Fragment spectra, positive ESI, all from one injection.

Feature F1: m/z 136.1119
55.0542	2	C4H7+ loss of C5H7N
67.0540	12	C5H7+ loss of C4H7N
91.0540	4	C7H7+ loss of C2H7N
93.0696	3	C7H9+ loss of C2H5N
95.0854	2
107.0726	2
109.0759	2
120.0808	3	C8H10N+ loss of CH4
121.0886	51	C8H11N+•
136.1121	100	C9H14N+ (precursor)
Interpretation: Composition C9H14N+; not identified further. Confidence 1.00. tR 17.1 min.

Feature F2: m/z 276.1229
70.0646	13	C4H8N+
98.0596	33	C5H8NO+ loss of C10H10O3
119.0486	4
147.0437	9	C9H7O2+ loss of C6H11NO2
162.0305	6
175.0390	13	C10H7O3+ loss of C5H11NO
190.0258	55	C10H6O4+•
205.0495	100	C11H9O4+ loss of C4H9N
205.0714	4
Interpretation: Ion C15H18NO4+, likely [M+H]+ of C15H17NO4; structure open. Confidence 0.99. tR 17.1 min.
Possible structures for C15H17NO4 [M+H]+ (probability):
  0.49 COc1cc2c(cc1C=CC(=O)N1CCCC1)OCO2
  0.05 COc1cc(C=CC(=O)N2CCCC2)cc2c1OCO2
  0.46 something else

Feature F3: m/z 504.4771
69.0696	9	C5H9+
81.0696	11	C6H9+
83.0852	6	C6H11+
86.0961	100	C5H12N+
95.0852	12	C7H11+
97.1009	8	C7H13+
109.1007	9	C8H13+
111.1164	4	C8H15+
123.1163	4	C9H15+
504.4781	41	C33H62NO2+ (precursor)
Interpretation: Level 4: C33H62NO2+. tR 17.2 min.

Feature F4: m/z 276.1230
70.0648	16	C4H8N+
98.0597	38	C5H8NO+ loss of C10H10O3
147.0439	7	C9H7O2+ loss of C6H11NO2
162.0312	10
175.0390	13	C10H7O3+ loss of C5H11NO
190.0258	53	C10H6O4+•
205.0495	100	C11H9O4+ loss of C4H9N
Interpretation: Ion C15H18NO4+, likely [M+H]+ of C15H17NO4; structure open. Confidence 0.99. tR 17.2 min.
Possible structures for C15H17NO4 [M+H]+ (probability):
  0.49 COc1cc2c(cc1C=CC(=O)N1CCCC1)OCO2
  0.05 COc1cc(C=CC(=O)N2CCCC2)cc2c1OCO2
  0.46 something else

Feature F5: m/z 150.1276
93.0570	2
107.0728	4
108.0801	3	C7H10N+ loss of C3H6
121.0884	16	C8H11N+•
134.0961	2
135.1041	61	C9H13N+•
150.1276	100	C10H16N+ (precursor)
Interpretation: Composition C10H16N+; not identified further. Confidence 1.00. tR 17.2 min.

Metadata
Organism: Piper
Acquired on: Orbitrap ID-X
Study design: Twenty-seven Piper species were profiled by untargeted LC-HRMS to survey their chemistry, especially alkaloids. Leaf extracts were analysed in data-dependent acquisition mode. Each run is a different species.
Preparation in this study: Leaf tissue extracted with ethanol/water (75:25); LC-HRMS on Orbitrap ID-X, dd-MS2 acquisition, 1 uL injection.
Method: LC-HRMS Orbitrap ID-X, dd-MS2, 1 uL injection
Material: leaf
Extract: ethanol/water 75:25
Project: Piper Plants LC-HRMS Screening
Tags: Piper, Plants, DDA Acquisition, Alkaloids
